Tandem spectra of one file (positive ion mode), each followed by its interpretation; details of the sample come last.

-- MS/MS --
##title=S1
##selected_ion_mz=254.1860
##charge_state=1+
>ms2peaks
71.9526, 5
82.1006, 5
84.0810, 12 "C5H10N+"
95.0603, 97 "C5H7N2+"
112.0869, 100 "C5H10N3+"
140.0342, 41
147.9486, 6
154.0499, 35
160.0754, 24
191.8147, 6
194.0815, 9
208.0962, 8
218.1654, 10 "C13H20N3+ (loss of 2 H2O)"
236.1760, 65 "C13H22N3O+ (loss of H2O)"
237.1780, 7
254.1864, 81 "C13H24N3O2+ (precursor)"
Likely formula C13H23N3O2 ([M+H]+, ion C13H24N3O2+). Class: Fatty Acyls. Estimated probability 0.90. Eluted at 63 s.

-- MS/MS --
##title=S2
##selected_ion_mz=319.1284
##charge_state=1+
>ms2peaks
52.9941, 2
61.8932, 4
84.0807, 7 "C5H10N+"
138.0352, 4
211.0866, 7 "C13H11N2O+"
221.8518, 4
229.0973, 13 "C13H13N2O2+ (loss of C3H6O3)"
257.0925, 14 "C14H13N2O3+ (loss of C2H6O2)"
301.1181, 100 "C16H17N2O4+ (loss of H2O)"
302.1230, 6
308.1815, 3
319.1271, 64 "C16H19N2O5+ (precursor)"
Best ion formula, uncertain: C16H19N2O5+. Estimated probability 0.81. Eluted at 65 s.

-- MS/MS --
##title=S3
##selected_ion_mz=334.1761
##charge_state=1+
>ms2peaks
86.0966, 51 "C5H12N+"
130.0648, 4
130.0862, 4 "C6H12NO2+"
137.0589, 4 "C8H9O2+"
159.0928, 5
175.0862, 43 "C10H11N2O+"
203.0818, 9 "C11H11N2O2+"
221.0921, 100 "C11H13N2O3+"
334.1726, 18 "C17H24N3O4+ (precursor)"
Likely formula C17H23N3O4 ([M+H]+, ion C17H24N3O4+). Estimated probability 0.97. Eluted at 65 s.
Chance of each structure for C17H23N3O4 [M+H]+: CC(C)CC(N)C(=O)NC(CC1C(=O)Nc2ccccc21)C(=O)O (in silico) 0.11; something else 0.89

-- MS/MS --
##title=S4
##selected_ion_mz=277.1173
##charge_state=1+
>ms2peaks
70.0653, 7 "C4H8N+"
144.0806, 30 "C10H10N+"
146.0604, 11 "C9H8NO+"
156.0809, 10 "C11H10N+"
186.0911, 100 "C12H12NO+ (loss of C2H5NO3)"
188.0705, 30 "C11H10NO2+ (loss of C3H7NO2)"
195.8723, 7
214.0862, 11 "C13H12NO2+ (loss of CH5NO2)"
230.0809, 25 "C13H12NO3+ (loss of CH5NO)"
231.1126, 6 "C13H15N2O2+ (loss of CH2O2)"
247.1096, 10
260.0912, 13 "C14H14NO4+ (loss of NH3)"
277.1183, 37 "C14H17N2O4+ (precursor)"
Ion formula C14H17N2O4+; adduct and structure open. Estimated probability 0.99. Eluted at 68 s.

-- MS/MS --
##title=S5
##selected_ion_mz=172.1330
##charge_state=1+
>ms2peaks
56.0500, 49 "C3H6N+"
67.0544, 18 "C5H7+"
69.0703, 18 "C5H9+"
72.0447, 17 "C3H6NO+"
84.0444, 29 "C4H6NO+ (loss of C5H12O)"
89.0710, 20
91.0542, 12 "C7H7+ (loss of C2H11NO2)"
95.0854, 9 "C7H11+ (loss of C2H7NO2)"
102.0549, 36 "C4H8NO2+ (loss of C5H10)"
109.1013, 36 "C8H13+ (loss of CH5NO2)"
119.0857, 11 "C9H11+ (loss of 2 H2O + NH3)"
125.9611, 10
130.9662, 20
137.0963, 13 "C9H13O+ (loss of H2O + NH3)"
148.9769, 31
154.1225, 100 "C9H16NO+ (loss of H2O)"
155.1265, 5
172.1332, 35 "C9H18NO2+ (precursor)"
Likely formula C9H17NO2 ([M+H]+, ion C9H18NO2+). Estimated probability 0.72. Eluted at 68 s.

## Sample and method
Organism or sample type: Homo sapiens
Instrument: Q Exactive
Material: stool
Extract: ethanol-water (9:1)
Time: visit 2
Treatment: baseline (normal sleep)
Method: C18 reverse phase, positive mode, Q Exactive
Title: ONR Primary - Stool
Keywords: metabolomics, GNPS, Humans, Sleep
